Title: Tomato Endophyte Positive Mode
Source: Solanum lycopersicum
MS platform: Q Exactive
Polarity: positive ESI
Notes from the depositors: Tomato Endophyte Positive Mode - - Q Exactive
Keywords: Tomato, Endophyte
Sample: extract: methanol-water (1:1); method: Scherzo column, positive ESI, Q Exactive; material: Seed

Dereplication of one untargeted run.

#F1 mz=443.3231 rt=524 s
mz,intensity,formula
86.0966,999,C5H12N+
146.1177,118,C7H16NO2+
157.1338,217,C8H17N2O+
165.0912,53,C10H13O2+
185.1286,231,C9H17N2O2+
259.2018,169,C13H27N2O3+ (C9H16N2O2 lost)
298.2115,55,
C22H43N4O5+; most likely C22H42N4O5 as [M+H]+. No structure assigned.

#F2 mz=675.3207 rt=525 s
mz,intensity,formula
72.0811,999,C4H10N+
84.0446,48,C4H6NO+
102.0551,70,C4H8NO2+
114.0550,44,C5H8NO2+
141.0658,41,C6H9N2O2+
141.1025,44,C7H13N2O+
148.0604,145,C5H10NO4+
159.1130,253,C7H15N2O2+
183.0767,146,C8H11N2O3+
183.1127,83,C9H15N2O2+
187.1079,99,C8H15N2O3+
201.0871,130,C8H13N2O4+
201.1235,77,C9H17N2O3+
229.1185,102,C10H17N2O4+
247.1290,73,C10H19N2O5+
254.1500,161,C12H20N3O3+
272.1607,81,C12H22N3O4+
282.1447,339,C13H20N3O4+
300.1549,362,C13H22N3O5+
316.1499,104,C13H22N3O6+
429.1983,397,
513.2667,69,C22H37N6O8+ (C6H10O5 lost)
675.3198,120,C28H47N6O13+ precursor
C28H47N6O13+; most likely C28H46N6O13 as [M+H]+. No structure assigned.
Candidates for C28H46N6O13 [M+H]+, with the chance of each: 15% CC(=O)NC(C)C(=O)NC(CO)C(=O)NC(C(=O)NC(CCC(=O)O)C(=O)NC(C(=O)NC(CCC(=O)O)C(=O)O)C(C)C)C(C)C (in silico) | 85% not listed

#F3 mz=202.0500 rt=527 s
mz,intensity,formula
91.0543,49,
118.0652,434,C8H8N+ (C3O3 lost)
146.0601,300,C9H8NO+ (C2O2 lost)
160.0757,45,
174.0551,999,C10H8NO2+ (CO lost)
202.0499,778,C11H8NO3+ precursor
Composition C11H8NO3+; not identified further.
